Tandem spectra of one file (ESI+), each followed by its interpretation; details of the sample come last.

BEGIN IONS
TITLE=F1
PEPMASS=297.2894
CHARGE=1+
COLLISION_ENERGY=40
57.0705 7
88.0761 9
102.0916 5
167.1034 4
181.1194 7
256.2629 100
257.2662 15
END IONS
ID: Ion formula probably C18H37N2O+. Estimated probability 0.77. RT = 6.5 min

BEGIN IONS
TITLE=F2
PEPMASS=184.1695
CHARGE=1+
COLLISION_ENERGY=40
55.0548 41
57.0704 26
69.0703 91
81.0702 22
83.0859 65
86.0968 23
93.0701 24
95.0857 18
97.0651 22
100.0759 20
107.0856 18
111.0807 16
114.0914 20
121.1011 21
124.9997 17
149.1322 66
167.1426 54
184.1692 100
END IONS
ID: Ion formula C11H22NO+; adduct and structure open. Estimated probability 0.99. RT = 6.5 min

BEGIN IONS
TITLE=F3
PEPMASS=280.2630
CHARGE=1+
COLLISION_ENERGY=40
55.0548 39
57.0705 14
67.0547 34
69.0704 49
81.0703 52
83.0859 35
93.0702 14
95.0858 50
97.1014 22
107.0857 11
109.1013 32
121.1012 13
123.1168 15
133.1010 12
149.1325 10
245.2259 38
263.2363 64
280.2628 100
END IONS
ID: Ion formula C18H34NO+; adduct and structure open. Likely class: Fatty Acyls. Estimated probability 1.00. RT = 6.5 min

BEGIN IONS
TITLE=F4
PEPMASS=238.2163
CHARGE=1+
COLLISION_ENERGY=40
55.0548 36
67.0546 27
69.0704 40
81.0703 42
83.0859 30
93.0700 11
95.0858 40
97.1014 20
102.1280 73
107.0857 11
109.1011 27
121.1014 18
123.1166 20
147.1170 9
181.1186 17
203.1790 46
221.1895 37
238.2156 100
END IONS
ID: Ion formula probably C15H28NO+. Estimated probability 0.69. RT = 6.5 min

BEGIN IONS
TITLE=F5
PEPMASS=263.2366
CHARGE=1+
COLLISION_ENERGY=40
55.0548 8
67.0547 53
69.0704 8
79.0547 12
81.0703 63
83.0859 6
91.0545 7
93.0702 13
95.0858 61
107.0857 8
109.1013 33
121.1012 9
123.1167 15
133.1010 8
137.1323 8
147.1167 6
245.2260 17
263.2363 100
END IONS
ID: Ion formula C18H31O+; adduct and structure open. Likely class: Fatty Acyls. Estimated probability 1.00. RT = 6.5 min

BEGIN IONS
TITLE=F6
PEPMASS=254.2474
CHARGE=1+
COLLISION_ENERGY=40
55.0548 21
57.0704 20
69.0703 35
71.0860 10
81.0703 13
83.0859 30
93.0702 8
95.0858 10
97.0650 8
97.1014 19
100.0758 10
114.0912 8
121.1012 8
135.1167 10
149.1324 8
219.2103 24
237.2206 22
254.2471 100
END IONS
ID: Ion formula C16H32NO+; adduct and structure open. Likely class: Fatty Acyls. Estimated probability 1.00. RT = 6.5 min

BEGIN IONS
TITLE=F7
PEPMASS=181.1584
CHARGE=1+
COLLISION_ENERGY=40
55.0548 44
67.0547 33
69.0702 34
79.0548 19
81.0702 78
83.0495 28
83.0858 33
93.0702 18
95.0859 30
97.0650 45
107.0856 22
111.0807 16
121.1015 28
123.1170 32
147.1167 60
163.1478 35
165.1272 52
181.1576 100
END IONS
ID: Ion formula C12H21O+; adduct and structure open. Estimated probability 0.99. RT = 6.5 min

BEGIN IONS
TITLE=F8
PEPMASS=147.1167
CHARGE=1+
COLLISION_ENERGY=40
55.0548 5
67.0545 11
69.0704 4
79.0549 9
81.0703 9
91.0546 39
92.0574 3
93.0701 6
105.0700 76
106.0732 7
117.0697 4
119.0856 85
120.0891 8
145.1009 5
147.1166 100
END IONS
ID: Ion formula C11H15+; adduct and structure open. Estimated probability 1.00. RT = 6.5 min

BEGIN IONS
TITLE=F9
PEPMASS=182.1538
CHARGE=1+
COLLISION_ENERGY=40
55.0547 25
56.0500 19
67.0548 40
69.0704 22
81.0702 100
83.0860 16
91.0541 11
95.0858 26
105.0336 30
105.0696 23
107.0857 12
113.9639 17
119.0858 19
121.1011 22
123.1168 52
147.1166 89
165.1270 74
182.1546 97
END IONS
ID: Ion formula C11H20NO+; adduct and structure open. Estimated probability 0.97. RT = 6.5 min

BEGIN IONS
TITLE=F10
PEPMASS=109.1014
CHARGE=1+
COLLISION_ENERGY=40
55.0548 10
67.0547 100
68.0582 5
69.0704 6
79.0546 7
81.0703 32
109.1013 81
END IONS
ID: Ion formula C8H13+; adduct and structure open. Possibly formed in the source. Estimated probability 1.00. RT = 6.5 min

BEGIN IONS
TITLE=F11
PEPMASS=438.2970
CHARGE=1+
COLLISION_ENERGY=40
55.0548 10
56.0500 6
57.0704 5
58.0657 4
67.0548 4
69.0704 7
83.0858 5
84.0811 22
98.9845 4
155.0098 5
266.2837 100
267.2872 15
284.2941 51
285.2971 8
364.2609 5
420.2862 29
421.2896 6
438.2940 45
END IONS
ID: [M+H]+ of C21H44NO6P. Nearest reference: LPE O-16:1; the fit is partial. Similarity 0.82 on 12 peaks. RT = 6.5 min

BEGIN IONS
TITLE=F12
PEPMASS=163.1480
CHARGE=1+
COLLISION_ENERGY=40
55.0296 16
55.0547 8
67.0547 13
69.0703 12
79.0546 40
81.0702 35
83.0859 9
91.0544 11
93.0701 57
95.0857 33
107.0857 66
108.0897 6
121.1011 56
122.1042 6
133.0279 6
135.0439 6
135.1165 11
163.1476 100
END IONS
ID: Ion formula C12H19+; adduct and structure open. Estimated probability 1.00. Co-elutes with F7, which gives this ion as a fragment: possibly formed in the source. RT = 6.5 min

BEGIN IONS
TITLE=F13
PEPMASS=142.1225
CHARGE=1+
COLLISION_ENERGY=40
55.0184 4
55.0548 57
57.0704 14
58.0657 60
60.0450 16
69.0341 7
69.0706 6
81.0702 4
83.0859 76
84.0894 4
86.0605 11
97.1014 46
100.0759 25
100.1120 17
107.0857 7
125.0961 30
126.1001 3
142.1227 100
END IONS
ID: Ion formula C8H16NO+; adduct and structure open. Estimated probability 0.99. RT = 6.5 min

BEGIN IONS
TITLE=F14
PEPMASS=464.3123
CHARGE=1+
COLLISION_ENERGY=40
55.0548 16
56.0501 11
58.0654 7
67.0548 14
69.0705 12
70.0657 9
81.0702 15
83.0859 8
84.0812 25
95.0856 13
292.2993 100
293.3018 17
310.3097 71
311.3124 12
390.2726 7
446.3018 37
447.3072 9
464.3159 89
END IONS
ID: Likely formula C23H46NO6P ([M+H]+, ion C23H47NO6P+). Likely class: Glycerophospholipids. Estimated probability 0.97. RT = 6.5 min.
Ranked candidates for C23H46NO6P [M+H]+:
- CCCCCC=CCC=CCCCCCCCCNCCOP(=O)(O)OCC(O)CO (in silico), p=0.13
- none of these, p=0.87

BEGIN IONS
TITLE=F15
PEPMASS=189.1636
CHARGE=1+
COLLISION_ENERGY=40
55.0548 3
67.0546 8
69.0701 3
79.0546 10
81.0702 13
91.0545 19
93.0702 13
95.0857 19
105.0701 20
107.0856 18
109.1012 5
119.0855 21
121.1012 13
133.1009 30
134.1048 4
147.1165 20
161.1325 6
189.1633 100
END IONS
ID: Ion formula C14H21+; adduct and structure open. Estimated probability 1.00. RT = 6.5 min

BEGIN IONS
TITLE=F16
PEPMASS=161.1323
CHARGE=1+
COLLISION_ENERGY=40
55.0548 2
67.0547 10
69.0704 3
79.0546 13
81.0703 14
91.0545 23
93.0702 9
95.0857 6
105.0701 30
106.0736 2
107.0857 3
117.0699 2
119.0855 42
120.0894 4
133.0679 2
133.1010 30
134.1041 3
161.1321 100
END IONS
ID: Ion formula C12H17+; adduct and structure open. Estimated probability 0.99. RT = 6.5 min

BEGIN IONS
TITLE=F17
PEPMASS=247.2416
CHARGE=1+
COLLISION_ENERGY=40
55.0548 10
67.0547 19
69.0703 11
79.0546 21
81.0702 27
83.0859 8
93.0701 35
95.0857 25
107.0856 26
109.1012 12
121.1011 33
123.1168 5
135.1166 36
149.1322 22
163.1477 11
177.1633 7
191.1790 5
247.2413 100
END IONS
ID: Ion formula C18H31+; adduct and structure open. Estimated probability 1.00. RT = 6.5 min

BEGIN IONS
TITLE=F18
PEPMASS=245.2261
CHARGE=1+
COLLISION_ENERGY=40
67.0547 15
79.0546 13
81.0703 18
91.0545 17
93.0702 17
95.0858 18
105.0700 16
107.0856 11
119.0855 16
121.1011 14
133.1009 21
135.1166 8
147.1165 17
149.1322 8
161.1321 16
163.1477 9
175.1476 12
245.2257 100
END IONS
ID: Ion formula C18H29+; adduct and structure open. Estimated probability 1.00. RT = 6.5 min

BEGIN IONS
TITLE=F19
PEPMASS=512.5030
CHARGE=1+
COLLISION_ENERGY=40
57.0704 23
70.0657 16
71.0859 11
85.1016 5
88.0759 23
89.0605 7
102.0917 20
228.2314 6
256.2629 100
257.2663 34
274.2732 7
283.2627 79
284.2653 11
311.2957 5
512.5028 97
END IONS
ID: Ion formula C32H66NO3+; adduct and structure open. Estimated probability 0.99. RT = 6.5 min

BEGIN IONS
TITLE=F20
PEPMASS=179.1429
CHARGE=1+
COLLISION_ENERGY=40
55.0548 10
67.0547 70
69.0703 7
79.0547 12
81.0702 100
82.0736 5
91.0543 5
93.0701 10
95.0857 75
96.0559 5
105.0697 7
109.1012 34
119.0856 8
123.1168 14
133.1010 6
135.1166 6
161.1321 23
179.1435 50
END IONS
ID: Ion formula C12H19O+; adduct and structure open. Estimated probability 1.00. RT = 6.5 min.
Ranked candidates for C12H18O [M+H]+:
- 2-(cyclohexen-1-yl)cyclohexan-1-one, O=C1CCCCC1C1=CCCCC1, p=0.11
- none of these, p=0.89

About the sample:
Sample origin: Homo sapiens
Instrument: Thermo Q Exactive HF-X Orbitrap
Material: gastric cancer cells
Method: positive ion mode
Genotype: ESRP1 knockdown (shRNA)
Strain: SNU-668 Erastin-resistant
Sample: treatment: Knockout; sample source: siESRP1_3
Study: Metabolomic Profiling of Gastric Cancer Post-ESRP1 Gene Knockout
